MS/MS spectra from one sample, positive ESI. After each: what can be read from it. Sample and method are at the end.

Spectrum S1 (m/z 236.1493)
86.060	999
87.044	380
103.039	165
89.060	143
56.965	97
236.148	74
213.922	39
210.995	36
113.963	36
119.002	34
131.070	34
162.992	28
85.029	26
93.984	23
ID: C10H22NO5+; most likely C10H21NO5 as [M+H]+. No structure assigned. Confidence 0.93. tR 0.6 min.
Chance of each structure for C10H21NO5 [M+H]+: 2-[2-(2-hydroxyethoxy)ethoxy]ethyl 4-aminobutanoate, NCCCC(=O)OCCOCCOCCO (0.48); 4-[2-[2-(2-hydroxyethoxy)ethoxy]ethoxy]butanamide, NC(=O)CCCOCCOCCOCCO (0.04); other (0.48)
Peak formulas, by exact mass: 86.060: C4H8NO+; 87.044: C4H7O2+; 89.060: C4H9O2+; 103.039: C4H7O3+; 236.148: precursor

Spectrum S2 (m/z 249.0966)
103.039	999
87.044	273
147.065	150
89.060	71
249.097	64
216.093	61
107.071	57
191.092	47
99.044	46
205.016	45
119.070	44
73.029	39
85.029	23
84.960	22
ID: C10H17O7+; most likely C10H16O7 as [M+H]+. No structure assigned. Confidence 0.87. tR 0.7 min.
Chance of each structure for C10H16O7 [M+H]+: 1,4,7,10,13-pentaoxacyclopentadecane-2,6-dione, O=C1COCC(=O)OCCOCCOCCO1 (0.19); 1,4,7,10,13-pentaoxacyclopentadecane-2,12-dione, O=C1COCCOCCOCC(=O)OCCO1 (0.04); O=C1COCCOCCOCCOC(=O)CO1 (in silico) (0.03); O=C1COCCOCC(=O)OCCOCCO1 (in silico) (0.03); other (0.71)
Peak formulas, by exact mass: 87.044: C4H7O2+; 89.060: C4H9O2+; 99.044: C5H7O2+; 103.039: C4H7O3+; 107.071: C4H11O3+; 119.070: C5H11O3+; 147.065: C6H11O4+; 191.092: C8H15O5+; 249.097: precursor

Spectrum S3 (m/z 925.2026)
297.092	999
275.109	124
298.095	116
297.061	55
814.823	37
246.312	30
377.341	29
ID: Unknown. tR 0.9 min.

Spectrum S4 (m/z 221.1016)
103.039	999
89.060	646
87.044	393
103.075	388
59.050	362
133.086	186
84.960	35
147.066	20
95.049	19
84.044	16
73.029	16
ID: C9H17O6+; most likely C9H16O6 as [M+H]+. No structure assigned. Confidence 0.76. tR 0.9 min.
Peak formulas, by exact mass: 59.050: C3H7O+; 87.044: C4H7O2+; 89.060: C4H9O2+; 103.039: C4H7O3+; 103.075: C5H11O2+

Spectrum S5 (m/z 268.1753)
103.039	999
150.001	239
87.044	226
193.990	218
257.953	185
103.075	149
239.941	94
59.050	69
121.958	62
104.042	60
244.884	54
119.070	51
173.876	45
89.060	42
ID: C11H26NO6+; most likely C11H22O6 as [M+NH4]+. No structure assigned. Confidence 0.93. tR 1.1 min.
Peak formulas, by exact mass: 59.050: C3H7O+; 87.044: C4H7O2+; 89.060: C4H9O2+; 103.039: C4H7O3+; 103.075: C5H11O2+; 119.070: C5H11O3+

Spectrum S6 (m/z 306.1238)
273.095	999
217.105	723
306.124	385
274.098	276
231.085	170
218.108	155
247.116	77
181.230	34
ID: Unassigned. tR 1.2 min.

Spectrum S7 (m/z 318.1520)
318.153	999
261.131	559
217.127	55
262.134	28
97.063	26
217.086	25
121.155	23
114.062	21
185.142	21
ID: C12H25NNaO7+; most likely C12H25NO7 as [M+Na]+. No structure assigned. Likely class: Carboxylic acids and derivatives. This ion alone may not settle the call. Confidence 0.93. tR 1.3 min.
Peak formulas, by exact mass: 97.063: C4H10NaO+; 261.131: C10H22NaO6+; 318.153: precursor

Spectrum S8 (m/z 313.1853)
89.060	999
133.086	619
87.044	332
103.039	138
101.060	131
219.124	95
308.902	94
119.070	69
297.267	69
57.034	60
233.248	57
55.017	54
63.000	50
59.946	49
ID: C13H29O8+; most likely C13H28O8 as [M+H]+. No structure assigned. Confidence 0.96. tR 1.3 min.
Peak formulas, by exact mass: 55.017: C3H3O+; 57.034: C3H5O+; 87.044: C4H7O2+; 89.060: C4H9O2+; 101.060: C5H9O2+; 103.039: C4H7O3+; 119.070: C5H11O3+; 219.124: C10H19O5+

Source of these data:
Mass spectrometer: Q Exactive
This injection: run type: blank; method: C18 RP-UHPLC Q Exactive positive
Title: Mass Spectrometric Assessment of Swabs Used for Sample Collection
